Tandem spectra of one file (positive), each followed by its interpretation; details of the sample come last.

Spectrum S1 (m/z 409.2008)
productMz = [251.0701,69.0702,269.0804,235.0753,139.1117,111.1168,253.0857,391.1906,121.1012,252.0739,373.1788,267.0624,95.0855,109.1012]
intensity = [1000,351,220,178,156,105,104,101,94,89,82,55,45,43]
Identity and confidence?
The ion is C25H29O5+. RT 551 s.
Peak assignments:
- 391.1906 C25H27O4+
- 373.1788 C25H25O3+
- 269.0804 C16H13O4+
- 253.0857 C16H13O3+
- 251.0701 C16H11O3+
- 235.0753 C16H11O2+
- 139.1117 C9H15O+
- 121.1012 C9H13+
- 111.1168 C8H15+
- 109.1012 C8H13+
- 95.0855 C7H11+
- 69.0702 C5H9+

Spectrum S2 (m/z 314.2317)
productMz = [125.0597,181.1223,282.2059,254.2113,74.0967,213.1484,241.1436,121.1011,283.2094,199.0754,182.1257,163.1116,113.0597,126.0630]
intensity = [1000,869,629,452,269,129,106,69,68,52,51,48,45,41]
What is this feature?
Formula only (level 4): ion C17H32NO4+; adduct uncertain. RT 554 s.
Peak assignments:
- 282.2059 C16H28NO3+
- 254.2113 C15H28NO2+
- 241.1436 C13H21O4+
- 213.1484 C12H21O3+
- 181.1223 C11H17O2+
- 163.1116 C11H15O+
- 125.0597 C7H9O2+
- 121.1011 C9H13+
- 113.0597 C6H9O2+
- 74.0967 C4H12N+

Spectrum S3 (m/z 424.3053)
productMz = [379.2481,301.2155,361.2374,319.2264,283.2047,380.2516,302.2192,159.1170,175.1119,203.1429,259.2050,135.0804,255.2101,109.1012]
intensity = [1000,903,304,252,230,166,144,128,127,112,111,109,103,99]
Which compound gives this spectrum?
Ion C24H42NO5+, likely [M+NH4]+ of C24H38O5; structure open. RT 558 s.
Peak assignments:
- 379.2481 C22H35O5+
- 361.2374 C22H33O4+
- 319.2264 C20H31O3+
- 259.2050 C18H27O+
- 203.1429 C14H19O+
- 175.1119 C12H15O+
- 159.1170 C12H15+
- 135.0804 C9H11O+
- 109.1012 C8H13+

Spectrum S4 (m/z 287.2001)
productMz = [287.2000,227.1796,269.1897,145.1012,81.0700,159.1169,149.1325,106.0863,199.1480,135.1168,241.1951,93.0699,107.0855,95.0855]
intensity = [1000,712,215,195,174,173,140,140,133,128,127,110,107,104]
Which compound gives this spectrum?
The ion is C19H27O2+. RT 553 s.
Peak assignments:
- 287.2000 precursor
- 269.1897 C19H25O+
- 241.1951 C18H25+
- 227.1796 C17H23+
- 199.1480 C15H19+
- 159.1169 C12H15+
- 149.1325 C11H17+
- 145.1012 C11H13+
- 135.1168 C10H15+
- 107.0855 C8H11+
- 95.0855 C7H11+
- 93.0699 C7H9+
- 81.0700 C6H9+

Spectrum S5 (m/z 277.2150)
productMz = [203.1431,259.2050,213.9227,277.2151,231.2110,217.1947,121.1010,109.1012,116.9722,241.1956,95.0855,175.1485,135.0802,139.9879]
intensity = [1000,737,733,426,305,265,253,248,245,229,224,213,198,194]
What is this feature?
The ion is C18H29O2+. RT 561 s.
Peak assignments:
- 277.2151 precursor
- 259.2050 C18H27O+
- 241.1956 C18H25+
- 231.2110 C17H27+
- 217.1947 C16H25+
- 203.1431 C14H19O+
- 175.1485 C13H19+
- 135.0802 C9H11O+
- 121.1010 C9H13+
- 109.1012 C8H13+
- 95.0855 C7H11+

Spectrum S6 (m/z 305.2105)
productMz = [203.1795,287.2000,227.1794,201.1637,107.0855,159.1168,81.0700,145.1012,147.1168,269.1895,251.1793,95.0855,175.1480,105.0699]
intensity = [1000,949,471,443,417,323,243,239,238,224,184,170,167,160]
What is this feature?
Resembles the [M+H]+ spectrum of 4-hydroxy-6-[2-(2-methyl-1,2,4a,5,6,7,8,8a-octahydronaphthalen-1-yl)ethyl]oxan-2-one (CC1C=CC2CCCCC2C1CCC1CC(O)CC(=O)O1, m/z 293.2111); the precursor differs by +C. That gives C19H28O3 ([M+H]+). Treat the relationship as a lead only. RT 552 s.
Peak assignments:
- 287.2000 C19H27O2+
- 269.1895 C19H25O+
- 251.1793 C19H23+
- 227.1794 C17H23+
- 201.1637 C15H21+
- 175.1480 C13H19+
- 159.1168 C12H15+
- 147.1168 C11H15+
- 145.1012 C11H13+
- 107.0855 C8H11+
- 105.0699 C8H9+
- 95.0855 C7H11+
- 81.0700 C6H9+

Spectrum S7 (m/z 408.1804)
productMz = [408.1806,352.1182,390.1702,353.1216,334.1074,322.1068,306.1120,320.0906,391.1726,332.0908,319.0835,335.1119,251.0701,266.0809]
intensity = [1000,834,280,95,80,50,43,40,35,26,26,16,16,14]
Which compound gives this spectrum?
Ion C24H26NO5+, likely [M+H]+ of C24H25NO5; structure open. RT 562 s.
Peak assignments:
- 408.1806 precursor
- 390.1702 C24H24NO4+
- 352.1182 C20H18NO5+
- 334.1074 C20H16NO4+
- 322.1068 C19H16NO4+
- 320.0906 C19H14NO4+
- 306.1120 C19H16NO3+

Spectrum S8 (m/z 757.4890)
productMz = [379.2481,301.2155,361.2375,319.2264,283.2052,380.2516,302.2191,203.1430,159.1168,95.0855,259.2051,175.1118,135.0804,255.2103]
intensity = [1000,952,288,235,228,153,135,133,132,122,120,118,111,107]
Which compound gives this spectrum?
The ion is C44H69O10+. RT 559 s.
Peak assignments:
- 379.2481 C22H35O5+
- 361.2375 C22H33O4+
- 319.2264 C20H31O3+
- 301.2155 C20H29O2+
- 283.2052 C20H27O+
- 259.2051 C18H27O+
- 255.2103 C19H27+
- 203.1430 C14H19O+
- 175.1118 C12H15O+
- 159.1168 C12H15+
- 135.0804 C9H11O+
- 95.0855 C7H11+

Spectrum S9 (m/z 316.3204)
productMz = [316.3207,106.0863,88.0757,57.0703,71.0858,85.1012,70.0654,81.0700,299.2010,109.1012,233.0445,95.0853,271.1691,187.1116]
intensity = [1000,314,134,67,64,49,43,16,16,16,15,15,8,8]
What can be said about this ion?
The ion is C19H42NO2+. RT 561 s.
Peak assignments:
- 316.3207 precursor
- 109.1012 C8H13+
- 95.0853 C7H11+
- 85.1012 C6H13+
- 81.0700 C6H9+
- 71.0858 C5H11+
- 57.0703 C4H9+

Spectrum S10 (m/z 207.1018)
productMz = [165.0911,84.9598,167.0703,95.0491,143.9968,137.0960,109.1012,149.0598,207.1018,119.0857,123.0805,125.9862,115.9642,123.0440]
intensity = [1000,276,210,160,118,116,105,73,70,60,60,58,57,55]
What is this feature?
The ion is C12H15O3+. RT 551 s.
Peak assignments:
- 207.1018 precursor
- 167.0703 C9H11O3+
- 165.0911 C10H13O2+
- 149.0598 C9H9O2+
- 137.0960 C9H13O+
- 123.0805 C8H11O+
- 123.0440 C7H7O2+
- 119.0857 C9H11+
- 109.1012 C8H13+
- 95.0491 C6H7O+

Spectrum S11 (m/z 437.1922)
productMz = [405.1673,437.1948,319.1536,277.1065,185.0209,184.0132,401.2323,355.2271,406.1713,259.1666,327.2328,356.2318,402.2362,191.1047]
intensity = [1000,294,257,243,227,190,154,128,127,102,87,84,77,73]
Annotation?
Ion C24H30NaO6+, likely [M+Na]+ of C24H30O6; structure open. RT 548 s.
Peak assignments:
- 437.1948 precursor
- 405.1673 C23H26NaO5+
- 319.1536 C18H23O5+
- 277.1065 C15H17O5+
- 259.1666 C15H24NaO2+
- 191.1047 C10H16NaO2+
- 185.0209 C9H6NaO3+
- 184.0132 C9H5NaO3+•

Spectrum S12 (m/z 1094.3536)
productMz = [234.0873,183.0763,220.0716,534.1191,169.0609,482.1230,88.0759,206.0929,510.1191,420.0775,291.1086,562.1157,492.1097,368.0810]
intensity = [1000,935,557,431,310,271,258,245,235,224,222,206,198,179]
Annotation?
Level 3: C48H48N14O14S | [M+NH4]+ | Berninamycin C or isomer | C=C1N=C(O)c2nc(oc2C)C(=C)N=C(O)C(C(C)(C)O)N=C(O)C(=C)N=C(O)c2nc(oc2C)C(=CC)N=C(O)C(C(C)O)N=C(O)c2csc(n2)-c2ccc(C(=O)NC(=C)C(=N)O)nc2-c2coc(n2)C(=C)N=C1O. RT 550 s.
Peak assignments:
- 169.0609 C7H9N2O3+
- 88.0759 C4H10NO+

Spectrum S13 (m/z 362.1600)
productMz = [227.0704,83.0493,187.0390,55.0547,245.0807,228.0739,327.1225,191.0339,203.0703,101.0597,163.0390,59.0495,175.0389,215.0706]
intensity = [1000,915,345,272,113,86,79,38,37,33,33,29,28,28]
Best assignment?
Ion C19H24NO6+, likely [M+NH4]+ of C19H20O6; structure open. RT 551 s.
Peak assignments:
- 327.1225 C19H19O5+
- 245.0807 C14H13O4+
- 227.0704 C14H11O3+
- 187.0390 C11H7O3+
- 83.0493 C5H7O+
- 55.0547 C4H7+
Candidates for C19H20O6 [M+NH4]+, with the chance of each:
- CC=C(C)C(=O)OC1c2c(ccc3ccc(=O)oc23)OC1C(C)(C)O, p=7%
- CC(C)=CC(=O)OC1C(O)c2c(ccc3ccc(=O)oc23)OC1(C)C, p=7%
- CC(C)=CC(=O)OC1c2c(ccc3ccc(=O)oc23)OC(C)(C)C1O, p=4%
- none of these, p=82%

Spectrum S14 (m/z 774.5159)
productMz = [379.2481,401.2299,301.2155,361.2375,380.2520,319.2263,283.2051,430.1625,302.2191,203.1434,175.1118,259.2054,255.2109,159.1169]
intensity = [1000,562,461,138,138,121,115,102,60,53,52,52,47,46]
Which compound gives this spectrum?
The ion is C44H72NO10+. This ion alone may not settle the call. RT 558 s.
Peak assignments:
- 430.1625 C23H26O8+•
- 379.2481 C22H35O5+
- 361.2375 C22H33O4+
- 319.2263 C20H31O3+
- 301.2155 C20H29O2+
- 283.2051 C20H27O+
- 259.2054 C18H27O+
- 255.2109 C19H27+
- 203.1434 C14H19O+
- 175.1118 C12H15O+
- 159.1169 C12H15+

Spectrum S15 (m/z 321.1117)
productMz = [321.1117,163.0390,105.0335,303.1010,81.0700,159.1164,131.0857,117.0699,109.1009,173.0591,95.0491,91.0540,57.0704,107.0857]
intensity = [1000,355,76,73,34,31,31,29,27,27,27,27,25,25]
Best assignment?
The ion is C20H17O4+. RT 551 s.
Peak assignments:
- 321.1117 precursor
- 303.1010 C20H15O3+
- 173.0591 C11H9O2+
- 163.0390 C9H7O3+
- 131.0857 C10H11+
- 117.0699 C9H9+
- 107.0857 C8H11+
- 105.0335 C7H5O+
- 95.0491 C6H7O+
- 91.0540 C7H7+
- 81.0700 C6H9+
- 57.0704 C4H9+

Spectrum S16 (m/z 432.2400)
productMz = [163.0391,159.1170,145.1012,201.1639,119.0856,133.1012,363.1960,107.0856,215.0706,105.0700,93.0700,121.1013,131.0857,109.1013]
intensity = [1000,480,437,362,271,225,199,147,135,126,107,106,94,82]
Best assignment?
Ion C24H34NO6+, likely [M+NH4]+ of C24H30O6; structure open. RT 550 s.
Peak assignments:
- 215.0706 C13H11O3+
- 201.1639 C15H21+
- 163.0391 C9H7O3+
- 159.1170 C12H15+
- 145.1012 C11H13+
- 133.1012 C10H13+
- 131.0857 C10H11+
- 121.1013 C9H13+
- 119.0856 C9H11+
- 109.1013 C8H13+
- 107.0856 C8H11+
- 105.0700 C8H9+
- 93.0700 C7H9+

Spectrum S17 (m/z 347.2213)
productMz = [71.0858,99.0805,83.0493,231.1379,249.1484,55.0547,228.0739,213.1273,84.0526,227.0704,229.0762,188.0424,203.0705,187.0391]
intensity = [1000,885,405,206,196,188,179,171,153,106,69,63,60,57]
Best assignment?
The ion is C21H31O4+. RT 556 s.
Peak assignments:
- 249.1484 C15H21O3+
- 231.1379 C15H19O2+
- 213.1273 C15H17O+
- 203.0705 C12H11O3+
- 187.0391 C11H7O3+
- 99.0805 C6H11O+
- 83.0493 C5H7O+
- 71.0858 C5H11+
- 55.0547 C4H7+

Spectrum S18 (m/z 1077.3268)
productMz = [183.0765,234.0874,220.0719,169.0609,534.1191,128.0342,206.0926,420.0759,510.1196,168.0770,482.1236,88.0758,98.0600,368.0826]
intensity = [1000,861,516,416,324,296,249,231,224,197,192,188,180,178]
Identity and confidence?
C48H48N14O14S, [M+H]+: Berninamycin C or an isomer (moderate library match). C=C1N=C(O)c2nc(oc2C)C(=C)N=C(O)C(C(C)(C)O)N=C(O)C(=C)N=C(O)c2nc(oc2C)C(=CC)N=C(O)C(C(C)O)N=C(O)c2csc(n2)-c2ccc(C(=O)NC(=C)C(=N)O)nc2-c2coc(n2)C(=C)N=C1O. RT 547 s.
Peak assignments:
- 169.0609 C7H9N2O3+
- 128.0342 C5H6NO3+
- 98.0600 C5H8NO+
- 88.0758 C4H10NO+

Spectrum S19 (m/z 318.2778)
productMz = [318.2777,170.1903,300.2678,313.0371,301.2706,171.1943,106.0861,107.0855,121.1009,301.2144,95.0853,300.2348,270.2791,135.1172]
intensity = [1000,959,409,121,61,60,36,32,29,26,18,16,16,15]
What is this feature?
Precursor ion composition C21H36NO+; no structure assigned. RT 549 s.
Peak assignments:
- 318.2777 precursor
- 300.2678 C21H34N+
- 170.1903 C11H24N+

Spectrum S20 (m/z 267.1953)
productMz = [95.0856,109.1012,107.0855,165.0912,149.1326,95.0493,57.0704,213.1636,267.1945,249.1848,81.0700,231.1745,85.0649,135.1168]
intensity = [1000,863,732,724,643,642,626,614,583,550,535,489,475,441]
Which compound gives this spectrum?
The ion is C16H27O3+. RT 552 s.
Peak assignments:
- 267.1945 precursor
- 249.1848 C16H25O2+
- 231.1745 C16H23O+
- 213.1636 C16H21+
- 165.0912 C10H13O2+
- 149.1326 C11H17+
- 135.1168 C10H15+
- 109.1012 C8H13+
- 107.0855 C8H11+
- 95.0856 C7H11+
- 95.0493 C6H7O+
- 85.0649 C5H9O+
- 81.0700 C6H9+
- 57.0704 C4H9+

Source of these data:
MS platform: Q-Exactive plus
Preparation in this study: Standard mixtures injected at 5 or 25 uL on Q-Exactive Plus; MS1 resolution 17K or 35K; data-dependent MS2 TOP4 or TOP8.
Material: NIH standard mixture
Dose: concentration level 1
Method: MS1 resolution 17K, TOP8
Run type: standard
Dataset: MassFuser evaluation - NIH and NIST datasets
